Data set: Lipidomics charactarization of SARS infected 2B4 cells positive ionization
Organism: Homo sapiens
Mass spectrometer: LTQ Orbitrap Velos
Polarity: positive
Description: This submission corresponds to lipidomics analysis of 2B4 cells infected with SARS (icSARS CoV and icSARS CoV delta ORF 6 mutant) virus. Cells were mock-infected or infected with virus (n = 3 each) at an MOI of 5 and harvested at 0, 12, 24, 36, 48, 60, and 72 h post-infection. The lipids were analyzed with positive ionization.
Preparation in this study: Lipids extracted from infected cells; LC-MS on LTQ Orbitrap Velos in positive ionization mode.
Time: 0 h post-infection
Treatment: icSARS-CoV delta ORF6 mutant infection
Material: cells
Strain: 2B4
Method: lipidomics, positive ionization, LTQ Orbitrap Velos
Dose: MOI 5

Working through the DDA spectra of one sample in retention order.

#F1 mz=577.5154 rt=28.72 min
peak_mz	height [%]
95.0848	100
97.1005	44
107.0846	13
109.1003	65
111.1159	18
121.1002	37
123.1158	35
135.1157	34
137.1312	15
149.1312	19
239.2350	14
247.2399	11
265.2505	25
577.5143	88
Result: Composition C37H69O4+; not identified further. Class: Glycerolipids. Confidence 1.00.
Fragment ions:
577.5143 C37H69O4+ (precursor)
265.2505 C18H33O+
247.2399 C18H31+
239.2350 C16H31O+
149.1312 C11H17+
137.1312 C10H17+
135.1157 C10H15+
123.1158 C9H15+
121.1002 C9H13+
111.1159 C8H15+
109.1003 C8H13+
107.0846 C8H11+
97.1005 C7H13+
95.0848 C7H11+

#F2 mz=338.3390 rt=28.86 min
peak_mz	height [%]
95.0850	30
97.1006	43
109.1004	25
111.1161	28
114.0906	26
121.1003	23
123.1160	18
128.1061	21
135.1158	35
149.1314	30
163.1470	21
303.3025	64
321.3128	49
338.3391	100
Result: Ion C22H44NO+, likely [M+H]+ of C22H43NO; structure open. Class: Fatty Acyls. Confidence 0.97.
Fragment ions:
338.3391 C22H44NO+ (precursor)
321.3128 C22H41O+ loss of NH3
303.3025 C22H39+ loss of H2O + NH3
163.1470 C12H19+
149.1314 C11H17+
135.1158 C10H15+
128.1061 C7H14NO+
123.1160 C9H15+
121.1003 C9H13+
114.0906 C6H12NO+
111.1161 C8H15+
109.1004 C8H13+
97.1006 C7H13+
95.0850 C7H11+

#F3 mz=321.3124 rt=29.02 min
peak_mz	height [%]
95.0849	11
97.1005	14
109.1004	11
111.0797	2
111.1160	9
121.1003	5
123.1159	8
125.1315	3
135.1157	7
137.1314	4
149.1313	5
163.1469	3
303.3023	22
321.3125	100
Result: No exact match. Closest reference: Lactobacillic acid, CCCCCCC1CC1CCCCCCCCCC(=O)O ([M+H-H2O]+ 279.2682), shifted by +42.0470 (+C3H6). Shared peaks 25, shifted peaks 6. That gives C22H41O+.
Fragment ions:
321.3125 C22H41O+ (precursor)
303.3023 C22H39+ loss of H2O
163.1469 C12H19+
149.1313 C11H17+
137.1314 C10H17+
135.1157 C10H15+
125.1315 C9H17+
123.1159 C9H15+
121.1003 C9H13+
111.1160 C8H15+
111.0797 C7H11O+
109.1004 C8H13+
97.1005 C7H13+
95.0849 C7H11+

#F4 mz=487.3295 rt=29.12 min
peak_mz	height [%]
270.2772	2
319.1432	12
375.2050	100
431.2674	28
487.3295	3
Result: Ion C30H48O3P+, likely [M+H]+ of C30H47O3P; structure open. Class: Benzene and substituted derivatives. Confidence 0.97.
Fragment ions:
487.3295 C30H48O3P+ (precursor)
431.2674 C26H40O3P+ loss of C4H8
375.2050 C22H32O3P+
319.1432 C18H24O3P+
Chance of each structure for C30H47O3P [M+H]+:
CCP(=O)(Oc1ccc(C(C)(C)C)cc1C(C)(C)C)Oc1ccc(C(C)(C)C)cc1C(C)(C)C (in silico) 8%
bis(2,4-ditert-butyl-6-methylphenyl) hydrogen phosphite, Cc1cc(C(C)(C)C)cc(C(C)(C)C)c1OP(O)Oc1c(C)cc(C(C)(C)C)cc1C(C)(C)C 6%
bis(2,4-ditert-butylphenyl) ethyl phosphite, CCOP(Oc1ccc(C(C)(C)C)cc1C(C)(C)C)Oc1ccc(C(C)(C)C)cc1C(C)(C)C 4%
bis(2,6-ditert-butyl-4-methylphenyl) hydrogen phosphite, Cc1cc(C(C)(C)C)c(OP(O)Oc2c(C(C)(C)C)cc(C)cc2C(C)(C)C)c(C(C)(C)C)c1 4%
something else 78%

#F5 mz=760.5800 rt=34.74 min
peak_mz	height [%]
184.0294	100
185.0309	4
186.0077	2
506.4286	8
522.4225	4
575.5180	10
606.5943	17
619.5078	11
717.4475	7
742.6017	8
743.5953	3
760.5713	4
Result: Composition C42H83NO8P+; not identified further. Class: Glycerophospholipids. Confidence 0.90.
Fragment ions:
760.5713 C42H83NO8P+ (precursor)
506.4286 C28H61NO4P+

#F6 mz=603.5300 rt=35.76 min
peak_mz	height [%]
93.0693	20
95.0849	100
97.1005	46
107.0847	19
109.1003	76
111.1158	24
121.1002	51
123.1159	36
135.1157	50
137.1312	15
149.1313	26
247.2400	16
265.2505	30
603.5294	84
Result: Ion C39H71O4+, likely [M+H-H2O]+ of C39H72O5; structure open. Class: Glycerolipids. Confidence 0.96.
Fragment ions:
603.5294 C39H71O4+ (precursor)
265.2505 C18H33O+
247.2400 C18H31+
149.1313 C11H17+
137.1312 C10H17+
135.1157 C10H15+
123.1159 C9H15+
121.1002 C9H13+
111.1158 C8H15+
109.1003 C8H13+
107.0847 C8H11+
97.1005 C7H13+
95.0849 C7H11+
93.0693 C7H9+

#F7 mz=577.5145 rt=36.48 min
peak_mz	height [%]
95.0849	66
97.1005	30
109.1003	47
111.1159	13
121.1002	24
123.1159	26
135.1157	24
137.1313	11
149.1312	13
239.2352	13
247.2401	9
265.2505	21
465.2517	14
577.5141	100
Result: Composition C37H69O4+; not identified further. Class: Glycerolipids. Confidence 1.00.
Fragment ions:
577.5141 C37H69O4+ (precursor)
265.2505 C18H33O+
247.2401 C18H31+
239.2352 C16H31O+
149.1312 C11H17+
137.1313 C10H17+
135.1157 C10H15+
123.1159 C9H15+
121.1002 C9H13+
111.1159 C8H15+
109.1003 C8H13+
97.1005 C7H13+
95.0849 C7H11+

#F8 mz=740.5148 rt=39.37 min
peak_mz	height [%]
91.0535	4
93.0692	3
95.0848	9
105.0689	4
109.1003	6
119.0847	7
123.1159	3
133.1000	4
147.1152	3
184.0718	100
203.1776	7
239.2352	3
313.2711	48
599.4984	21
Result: Composition C41H75NO8P+; not identified further. Class: Glycerophospholipids. Confidence 1.00.
Fragment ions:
599.4984 C39H67O4+
313.2711 C19H37O3+
203.1776 C15H23+
184.0718 C5H15NO4P+
133.1000 C10H13+
119.0847 C9H11+
109.1003 C8H13+
105.0689 C8H9+
95.0848 C7H11+
91.0535 C7H7+

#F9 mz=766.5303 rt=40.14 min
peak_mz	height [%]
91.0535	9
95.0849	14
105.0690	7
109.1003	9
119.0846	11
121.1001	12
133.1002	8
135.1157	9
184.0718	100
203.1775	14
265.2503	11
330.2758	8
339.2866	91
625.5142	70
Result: Composition C43H77NO8P+; not identified further. Class: Glycerophospholipids. Confidence 0.99.
Fragment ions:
625.5142 C41H69O4+
339.2866 C21H39O3+
330.2758 C22H36NO+
265.2503 C18H33O+
203.1775 C15H23+
184.0718 C5H15NO4P+
135.1157 C10H15+
133.1002 C10H13+
121.1001 C9H13+
119.0846 C9H11+
109.1003 C8H13+
105.0690 C8H9+
95.0849 C7H11+
91.0535 C7H7+

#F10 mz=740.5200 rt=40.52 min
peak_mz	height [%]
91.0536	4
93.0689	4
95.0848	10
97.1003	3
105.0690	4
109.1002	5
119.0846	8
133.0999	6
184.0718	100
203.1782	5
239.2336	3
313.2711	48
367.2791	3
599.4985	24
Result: Composition C41H75NO8P+; not identified further. Class: Glycerophospholipids. Confidence 1.00.
Fragment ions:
599.4985 C39H67O4+
313.2711 C19H37O3+
203.1782 C15H23+
184.0718 C5H15NO4P+
133.0999 C10H13+
119.0846 C9H11+
109.1002 C8H13+
105.0690 C8H9+
95.0848 C7H11+
91.0536 C7H7+

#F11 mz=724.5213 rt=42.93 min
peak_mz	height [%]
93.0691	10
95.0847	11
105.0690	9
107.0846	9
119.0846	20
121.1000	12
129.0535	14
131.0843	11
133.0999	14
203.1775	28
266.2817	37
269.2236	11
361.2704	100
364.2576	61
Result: Composition C41H75NO7P+; not identified further. Class: Glycerophospholipids. Confidence 1.00.
Fragment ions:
364.2576 C18H39NO4P+
361.2704 C23H37O3+
269.2236 C20H29+
266.2817 C18H36N+
203.1775 C15H23+
133.0999 C10H13+
131.0843 C10H11+
129.0535 C6H9O3+
121.1000 C9H13+
119.0846 C9H11+
107.0846 C8H11+
105.0690 C8H9+
95.0847 C7H11+
93.0691 C7H9+

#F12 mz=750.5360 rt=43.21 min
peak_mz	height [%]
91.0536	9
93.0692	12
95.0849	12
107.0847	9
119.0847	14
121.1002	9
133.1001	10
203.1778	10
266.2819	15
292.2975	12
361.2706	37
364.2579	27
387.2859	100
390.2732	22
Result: Composition C43H77NO7P+; not identified further. Confidence 1.00.
Fragment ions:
390.2732 C20H41NO4P+
387.2859 C25H39O3+
364.2579 C18H39NO4P+
361.2706 C23H37O3+
292.2975 C20H38N+
266.2819 C18H36N+
203.1778 C15H23+
133.1001 C10H13+
121.1002 C9H13+
119.0847 C9H11+
107.0847 C8H11+
95.0849 C7H11+
93.0692 C7H9+
91.0536 C7H7+

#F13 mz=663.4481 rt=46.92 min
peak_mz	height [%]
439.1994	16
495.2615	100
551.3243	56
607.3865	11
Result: [M+H]+ of Tris(2,4-di-tert-butylphenyl)phosphate (C42H63O4P); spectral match. CC(C)(C)c1ccc(OP(=O)(Oc2ccc(C(C)(C)C)cc2C(C)(C)C)Oc2ccc(C(C)(C)C)cc2C(C)(C)C)c(C(C)(C)C)c1.
Fragment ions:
607.3865 C38H56O4P+ loss of C4H8
551.3243 C34H48O4P+
495.2615 C30H40O4P+
439.1994 C26H32O4P+

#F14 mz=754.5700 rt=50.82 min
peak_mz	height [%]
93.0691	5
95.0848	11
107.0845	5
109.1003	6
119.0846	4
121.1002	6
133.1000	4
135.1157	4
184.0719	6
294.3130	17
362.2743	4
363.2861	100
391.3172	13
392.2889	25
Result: Composition C43H81NO7P+; not identified further. Class: Glycerophospholipids. Confidence 1.00.
Fragment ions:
392.2889 C20H43NO4P+
391.3172 C25H43O3+
363.2861 C23H39O3+
294.3130 C20H40N+
184.0719 C5H15NO4P+
121.1002 C9H13+
119.0846 C9H11+
109.1003 C8H13+
107.0845 C8H11+
95.0848 C7H11+
93.0691 C7H9+

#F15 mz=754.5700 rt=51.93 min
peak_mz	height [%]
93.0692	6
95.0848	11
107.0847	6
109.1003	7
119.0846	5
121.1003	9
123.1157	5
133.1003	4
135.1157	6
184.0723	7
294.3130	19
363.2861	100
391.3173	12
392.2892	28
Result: Composition C43H81NO7P+; not identified further. Class: Glycerophospholipids. Confidence 1.00.
Fragment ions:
392.2892 C20H43NO4P+
391.3173 C25H43O3+
363.2861 C23H39O3+
294.3130 C20H40N+
184.0723 C5H15NO4P+
135.1157 C10H15+
133.1003 C10H13+
123.1157 C9H15+
121.1003 C9H13+
119.0846 C9H11+
109.1003 C8H13+
107.0847 C8H11+
95.0848 C7H11+
93.0692 C7H9+

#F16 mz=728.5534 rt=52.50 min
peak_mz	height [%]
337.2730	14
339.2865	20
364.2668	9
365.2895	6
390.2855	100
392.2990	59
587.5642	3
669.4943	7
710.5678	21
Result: Composition C41H79NO7P+; not identified further. Class: Glycerophospholipids. Confidence 0.99.
Fragment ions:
339.2865 C21H39O3+
337.2730 C24H35N+•

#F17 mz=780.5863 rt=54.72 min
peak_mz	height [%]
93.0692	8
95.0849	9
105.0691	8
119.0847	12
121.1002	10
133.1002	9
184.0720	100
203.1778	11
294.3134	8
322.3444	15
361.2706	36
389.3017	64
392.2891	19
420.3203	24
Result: Composition C45H83NO7P+; not identified further. Class: Glycerophospholipids. Confidence 1.00.
Fragment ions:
420.3203 C22H47NO4P+
392.2891 C20H43NO4P+
389.3017 C25H41O3+
361.2706 C23H37O3+
322.3444 C22H44N+
294.3134 C20H40N+
203.1778 C15H23+
184.0720 C5H15NO4P+
133.1002 C10H13+
121.1002 C9H13+
119.0847 C9H11+
105.0691 C8H9+
95.0849 C7H11+
93.0692 C7H9+

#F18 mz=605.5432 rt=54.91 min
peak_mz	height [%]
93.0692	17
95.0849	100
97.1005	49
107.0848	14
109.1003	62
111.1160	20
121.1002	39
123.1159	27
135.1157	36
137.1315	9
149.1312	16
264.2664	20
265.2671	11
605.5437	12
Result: Ion C39H73O4+, likely [M+H-H2O]+ of C39H74O5; structure open. Class: Glycerolipids. Confidence 0.92.
Fragment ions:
605.5437 C39H73O4+ (precursor)
149.1312 C11H17+
137.1315 C10H17+
135.1157 C10H15+
123.1159 C9H15+
121.1002 C9H13+
111.1160 C8H15+
109.1003 C8H13+
107.0848 C8H11+
97.1005 C7H13+
95.0849 C7H11+
93.0692 C7H9+

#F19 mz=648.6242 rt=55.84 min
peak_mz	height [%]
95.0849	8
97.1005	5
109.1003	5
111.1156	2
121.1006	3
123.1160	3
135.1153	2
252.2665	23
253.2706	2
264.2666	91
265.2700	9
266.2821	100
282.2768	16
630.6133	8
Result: Lipid: Cer 18:1;O2/24:1 (C42H81NO3, [M+H]+). Double-bond positions are not determined.
Fragment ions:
630.6133 C42H80NO2+ loss of H2O
282.2768 C18H36NO+
266.2821 C18H36N+
264.2666 C18H34N+
252.2665 C17H34N+
109.1003 C8H13+
97.1005 C7H13+
95.0849 C7H11+

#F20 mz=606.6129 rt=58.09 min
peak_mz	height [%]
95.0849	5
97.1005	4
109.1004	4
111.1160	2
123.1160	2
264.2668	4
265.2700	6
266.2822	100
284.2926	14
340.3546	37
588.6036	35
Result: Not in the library, but it fragments like Cer 40:1;O2 offset by -15.9949 = -O. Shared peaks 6, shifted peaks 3. Likely C40H79NO2, observed as [M+H]+. Suggests one oxygen fewer (a deoxy form). The scaffold is a hypothesis.
Fragment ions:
588.6036 C40H78NO+ loss of H2O
340.3546 C22H46NO+
284.2926 C18H38NO+
266.2822 C18H36N+
264.2668 C18H34N+
123.1160 C9H15+
109.1004 C8H13+
97.1005 C7H13+
95.0849 C7H11+

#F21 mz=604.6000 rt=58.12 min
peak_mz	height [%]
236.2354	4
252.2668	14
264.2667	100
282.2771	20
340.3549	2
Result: Head-group and chain ions give ceramide: Cer 18:1;O2/22:0, C40H79NO3, [M+H-H2O]+. Double-bond positions are not determined.
Fragment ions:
282.2771 C18H36NO+
264.2667 C18H34N+
252.2668 C17H34N+

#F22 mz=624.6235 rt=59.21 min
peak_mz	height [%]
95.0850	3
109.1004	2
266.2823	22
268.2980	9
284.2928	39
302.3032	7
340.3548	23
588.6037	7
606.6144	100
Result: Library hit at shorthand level: Cer 40:0;O2 | C40H81NO3 | [M+H]+.
Fragment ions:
606.6144 C40H80NO2+ loss of H2O
588.6037 C40H78NO+ loss of 2 H2O
340.3548 C22H46NO+
302.3032 C18H40NO2+
284.2928 C18H38NO+
268.2980 C18H38N+
266.2823 C18H36N+
109.1004 C8H13+
95.0850 C7H11+

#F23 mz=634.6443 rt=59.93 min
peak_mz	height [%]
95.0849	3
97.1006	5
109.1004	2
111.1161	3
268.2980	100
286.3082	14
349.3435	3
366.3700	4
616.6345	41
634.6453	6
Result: Level 3: related to Cer 42:1;O2, with -O (-15.9949 Da). 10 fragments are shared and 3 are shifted. That gives C42H83NO2 ([M+H]+). Likely change: one oxygen fewer (a deoxy form). The link is tentative.
Fragment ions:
634.6453 C42H84NO2+ (precursor)
616.6345 C42H82NO+ loss of H2O
366.3700 C24H48NO+
349.3435 C24H45O+
286.3082 C18H40NO+
268.2980 C18H38N+
111.1161 C8H15+
109.1004 C8H13+
97.1006 C7H13+
95.0849 C7H11+

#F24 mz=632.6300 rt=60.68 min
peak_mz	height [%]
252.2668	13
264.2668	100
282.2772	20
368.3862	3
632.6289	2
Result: Fragments are those of a ceramide. Mass fits Cer 18:1;O2/24:0, C42H83NO3, as [M+H-H2O]+.
Fragment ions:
632.6289 C42H82NO2+ (precursor)
282.2772 C18H36NO+
264.2668 C18H34N+
252.2668 C17H34N+

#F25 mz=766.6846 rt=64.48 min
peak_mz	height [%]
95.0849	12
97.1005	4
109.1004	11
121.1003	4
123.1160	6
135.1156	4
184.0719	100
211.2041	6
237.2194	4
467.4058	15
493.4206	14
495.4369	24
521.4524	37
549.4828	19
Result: Lipid: TG 44:1 (C47H88O6, [M+NH4]+).
Fragment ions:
549.4828 C35H65O4+
521.4524 C33H61O4+
495.4369 C31H59O4+
493.4206 C31H57O4+
467.4058 C29H55O4+
237.2194 C16H29O+
211.2041 C14H27O+
123.1160 C9H15+
121.1003 C9H13+
109.1004 C8H13+
97.1005 C7H13+
95.0849 C7H11+

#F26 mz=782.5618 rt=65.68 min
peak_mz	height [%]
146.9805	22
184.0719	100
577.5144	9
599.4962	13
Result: Composition C42H82NNaO8P+; not identified further. Class: Glycerophospholipids. Confidence 0.97.
Fragment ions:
599.4962 C37H68NaO4+
146.9805 C2H5NaO4P+

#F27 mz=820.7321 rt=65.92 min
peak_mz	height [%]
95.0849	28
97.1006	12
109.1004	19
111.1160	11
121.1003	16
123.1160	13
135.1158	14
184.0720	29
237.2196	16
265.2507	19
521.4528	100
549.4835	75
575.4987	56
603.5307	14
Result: Level 3: TG 48:2 | C51H94O6 | [M+NH4]+.
Fragment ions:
603.5307 C39H71O4+
575.4987 C37H67O4+
549.4835 C35H65O4+
521.4528 C33H61O4+
265.2507 C18H33O+
237.2196 C16H29O+
135.1158 C10H15+
123.1160 C9H15+
121.1003 C9H13+
111.1160 C8H15+
109.1004 C8H13+
97.1006 C7H13+
95.0849 C7H11+

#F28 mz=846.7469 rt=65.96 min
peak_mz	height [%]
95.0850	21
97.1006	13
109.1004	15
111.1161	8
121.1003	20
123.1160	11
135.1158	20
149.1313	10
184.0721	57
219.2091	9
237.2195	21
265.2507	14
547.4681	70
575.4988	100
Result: Level 3: TG 50:3 | C53H96O6 | [M+NH4]+.
Fragment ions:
575.4988 C37H67O4+
547.4681 C35H63O4+
265.2507 C18H33O+
237.2195 C16H29O+
219.2091 C16H27+
149.1313 C11H17+
135.1158 C10H15+
123.1160 C9H15+
121.1003 C9H13+
111.1161 C8H15+
109.1004 C8H13+
97.1006 C7H13+
95.0850 C7H11+

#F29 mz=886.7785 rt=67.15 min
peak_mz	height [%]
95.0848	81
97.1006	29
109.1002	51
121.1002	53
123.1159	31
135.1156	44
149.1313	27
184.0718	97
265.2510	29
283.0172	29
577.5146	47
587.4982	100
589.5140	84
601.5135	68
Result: triacylglycerol; TG 53:4; C56H100O6; [M+NH4]+.
Fragment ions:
601.5135 C39H69O4+
589.5140 C38H69O4+
587.4982 C38H67O4+
577.5146 C37H69O4+
265.2510 C18H33O+
149.1313 C11H17+
135.1156 C10H15+
123.1159 C9H15+
121.1002 C9H13+
109.1002 C8H13+
97.1006 C7H13+
95.0848 C7H11+

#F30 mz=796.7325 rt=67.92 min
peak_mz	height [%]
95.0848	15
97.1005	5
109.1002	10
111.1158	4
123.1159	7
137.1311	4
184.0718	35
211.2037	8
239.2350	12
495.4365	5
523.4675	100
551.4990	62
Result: Level 3: TG 46:0 | C49H94O6 | [M+NH4]+.
Fragment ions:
551.4990 C35H67O4+
523.4675 C33H63O4+
495.4365 C31H59O4+
239.2350 C16H31O+
211.2037 C14H27O+
137.1311 C10H17+
123.1159 C9H15+
109.1002 C8H13+
97.1005 C7H13+
95.0848 C7H11+

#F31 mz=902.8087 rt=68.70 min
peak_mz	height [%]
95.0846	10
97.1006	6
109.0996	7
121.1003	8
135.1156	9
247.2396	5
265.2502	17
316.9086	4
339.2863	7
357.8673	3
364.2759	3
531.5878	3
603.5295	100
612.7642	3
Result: Level 3: TG 54:3 | C57H104O6 | [M+NH4]+.
Fragment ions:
603.5295 C39H71O4+
339.2863 C21H39O3+
265.2502 C18H33O+
247.2396 C18H31+
135.1156 C10H15+
121.1003 C9H13+
109.0996 C8H13+
97.1006 C7H13+
95.0846 C7H11+

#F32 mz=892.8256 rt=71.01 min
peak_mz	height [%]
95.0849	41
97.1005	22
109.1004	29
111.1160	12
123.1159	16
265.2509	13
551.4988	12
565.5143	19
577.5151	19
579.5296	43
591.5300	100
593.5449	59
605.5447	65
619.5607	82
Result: Level 3: TG 53:1 | C56H106O6 | [M+NH4]+.
Fragment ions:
619.5607 C40H75O4+
605.5447 C39H73O4+
593.5449 C38H73O4+
591.5300 C38H71O4+
579.5296 C37H71O4+
577.5151 C37H69O4+
565.5143 C36H69O4+
551.4988 C35H67O4+
265.2509 C18H33O+
123.1159 C9H15+
111.1160 C8H15+
109.1004 C8H13+
97.1005 C7H13+
95.0849 C7H11+

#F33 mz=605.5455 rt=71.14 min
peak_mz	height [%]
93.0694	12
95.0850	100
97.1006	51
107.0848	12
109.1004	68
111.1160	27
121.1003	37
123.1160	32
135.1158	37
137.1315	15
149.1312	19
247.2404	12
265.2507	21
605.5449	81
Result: Composition C39H73O4+; not identified further. Class: Glycerolipids. Confidence 0.96.
Fragment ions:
605.5449 C39H73O4+ (precursor)
265.2507 C18H33O+
247.2404 C18H31+
149.1312 C11H17+
137.1315 C10H17+
135.1158 C10H15+
123.1160 C9H15+
121.1003 C9H13+
111.1160 C8H15+
109.1004 C8H13+
107.0848 C8H11+
97.1006 C7H13+
95.0850 C7H11+
93.0694 C7H9+

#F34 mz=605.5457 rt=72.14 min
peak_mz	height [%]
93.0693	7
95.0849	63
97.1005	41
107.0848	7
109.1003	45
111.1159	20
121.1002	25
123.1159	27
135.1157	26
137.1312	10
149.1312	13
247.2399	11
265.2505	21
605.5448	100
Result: Ion C39H73O4+, likely [M+H-H2O]+ of C39H74O5; structure open. Class: Glycerolipids. Confidence 0.95.
Fragment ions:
605.5448 C39H73O4+ (precursor)
265.2505 C18H33O+
247.2399 C18H31+
149.1312 C11H17+
137.1312 C10H17+
135.1157 C10H15+
123.1159 C9H15+
121.1002 C9H13+
111.1159 C8H15+
109.1003 C8H13+
107.0848 C8H11+
97.1005 C7H13+
95.0849 C7H11+
93.0693 C7H9+
